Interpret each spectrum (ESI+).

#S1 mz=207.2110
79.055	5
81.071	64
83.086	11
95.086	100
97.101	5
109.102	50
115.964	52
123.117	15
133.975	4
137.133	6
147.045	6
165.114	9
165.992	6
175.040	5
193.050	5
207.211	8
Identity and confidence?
Composition C15H27+; not identified further. (p = 0.99). Eluted at 5.8 min.
Annotated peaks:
  207.211 C15H27+ precursor
  137.133 C10H17+ (loss of C5H10)
  123.117 C9H15+ (loss of C6H12)
  109.102 C8H13+ (loss of C7H14)
  97.101 C7H13+ (loss of C8H14)
  95.086 C7H11+ (loss of C8H16)
  83.086 C6H11+ (loss of C9H16)
  81.071 C6H9+ (loss of C9H18)
  79.055 C6H7+ (loss of C9H20)

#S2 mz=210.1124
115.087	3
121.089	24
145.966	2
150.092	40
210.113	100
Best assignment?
Ion C11H16NO3+, likely [M+H]+ of C11H15NO3; structure open. (p = 0.92). Eluted at 0.8 min.
Annotated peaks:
  210.113 C11H16NO3+ precursor
  150.092 C9H12NO+ (loss of C2H4O2)
  121.089 C8H11N+•

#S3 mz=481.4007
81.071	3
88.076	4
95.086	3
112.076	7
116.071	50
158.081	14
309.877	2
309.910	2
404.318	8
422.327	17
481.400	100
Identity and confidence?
Ion formula probably C28H53N2O4+. (p = 0.77). Eluted at 4.9 min.
Annotated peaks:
  481.400 C28H53N2O4+ precursor
  422.327 C25H44NO4+ (loss of C3H9N)
  404.318 C25H42NO3+ (loss of C3H11NO)
  158.081 C7H12NO3+
  116.071 C5H10NO2+
  112.076 C6H10NO+
  95.086 C7H11+
  88.076 C4H10NO+
  81.071 C6H9+

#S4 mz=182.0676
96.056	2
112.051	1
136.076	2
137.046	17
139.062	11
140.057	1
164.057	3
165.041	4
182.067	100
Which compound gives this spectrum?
Ion C6H8N5O2+, likely [M+H]+ of C6H7N5O2; structure open. (p = 0.96). Eluted at 0.8 min.
Annotated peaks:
  182.067 C6H8N5O2+ precursor
  165.041 C6H5N4O2+ (loss of NH3)
  164.057 C6H6N5O+ (loss of H2O)
  139.062 C5H7N4O+ (loss of HNCO)
  137.046 C5H5N4O+ (loss of CH3NO)
  112.051 C4H6N3O+ (loss of C2H2N2O)
  96.056 C4H6N3+ (loss of C2H2N2O2)
Possible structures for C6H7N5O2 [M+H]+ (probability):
  2-amino-4a,5,7,8-tetrahydropteridine-4,6-dione, NC1=NC(=O)C2NC(=O)CNC2=N1, p=24%
  2-imino-7-methyl-3H-purine-6,8-diol, Cn1c(=O)[nH]c2[nH]c(N)nc(=O)c21, p=9%
  Cn1c(=O)[nH]c2c(N)[nH]c(=O)nc21, p=6%
  2-amino-7-hydroxy-7,8-dihydro-3H-pteridin-4-one, Nc1nc2c(c(=O)[nH]1)N=CC(O)N2, p=3%
  not listed, p=58%

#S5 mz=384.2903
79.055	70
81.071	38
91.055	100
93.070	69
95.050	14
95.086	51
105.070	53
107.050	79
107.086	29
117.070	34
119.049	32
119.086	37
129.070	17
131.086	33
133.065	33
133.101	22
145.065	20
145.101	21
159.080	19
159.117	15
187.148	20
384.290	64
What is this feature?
Ion formula probably C25H38NO2+. (p = 0.77). Eluted at 7.8 min.
Annotated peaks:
  384.290 C25H38NO2+ precursor
  187.148 C14H19+ (loss of C11H19NO2)
  159.117 C12H15+
  145.101 C11H13+
  145.065 C10H9O+
  133.101 C10H13+
  133.065 C9H9O+
  131.086 C10H11+
  129.070 C10H9+
  119.086 C9H11+
  119.049 C8H7O+
  117.070 C9H9+
  107.086 C8H11+
  107.050 C7H7O+
  105.070 C8H9+
  95.086 C7H11+
  95.050 C6H7O+
  93.070 C7H9+
  91.055 C7H7+
  81.071 C6H9+
  79.055 C6H7+

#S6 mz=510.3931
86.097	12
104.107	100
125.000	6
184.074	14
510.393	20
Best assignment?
C26H56NO6P, seen as [M+H]+: LPC O-18:0. Branching and the place of the chain on the backbone are not determined. Class: ether lysophosphatidylcholine. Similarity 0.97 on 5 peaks. Eluted at 6.9 min.
Annotated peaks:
  510.393 C26H57NO6P+ precursor
  184.074 C5H15NO4P+
  125.000 C2H6O4P+
  104.107 C5H14NO+
  86.097 C5H12N+

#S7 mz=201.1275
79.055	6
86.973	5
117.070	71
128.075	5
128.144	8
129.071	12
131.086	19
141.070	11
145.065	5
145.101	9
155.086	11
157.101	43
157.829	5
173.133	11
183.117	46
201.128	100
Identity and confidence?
Composition C14H17O+; not identified further. (p = 1.00). Eluted at 8.0 min.
Annotated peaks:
  201.128 C14H17O+ precursor
  183.117 C14H15+ (loss of H2O)
  173.133 C13H17+ (loss of CO)
  157.101 C12H13+ (loss of C2H4O)
  155.086 C12H11+ (loss of C2H6O)
  145.101 C11H13+ (loss of C3H4O)
  145.065 C10H9O+ (loss of C4H8)
  141.070 C11H9+ (loss of C3H8O)
  131.086 C10H11+ (loss of C4H6O)
  129.071 C10H9+ (loss of C4H8O)
  117.070 C9H9+ (loss of C5H8O)
  79.055 C6H7+ (loss of C8H10O)

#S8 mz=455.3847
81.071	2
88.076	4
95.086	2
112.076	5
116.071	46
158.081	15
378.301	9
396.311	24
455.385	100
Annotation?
Composition C26H51N2O4+; not identified further. Class: Carboxylic acids and derivatives. (p = 1.00). Eluted at 4.7 min.
Annotated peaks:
  455.385 C26H51N2O4+ precursor
  396.311 C23H42NO4+ (loss of C3H9N)
  378.301 C23H40NO3+ (loss of C3H11NO)
  158.081 C7H12NO3+
  116.071 C5H10NO2+
  112.076 C6H10NO+
  95.086 C7H11+
  88.076 C4H10NO+
  81.071 C6H9+

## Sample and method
Species: Stachytarpheta cayennensis
Instrument: Q Exactive
Preparation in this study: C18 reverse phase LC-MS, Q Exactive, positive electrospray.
Extract: methanol-water (4:1)
Method: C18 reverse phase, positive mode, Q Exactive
Material: plant
Latitude and longitude as deposited: 21.64 N, 158.07 W
Data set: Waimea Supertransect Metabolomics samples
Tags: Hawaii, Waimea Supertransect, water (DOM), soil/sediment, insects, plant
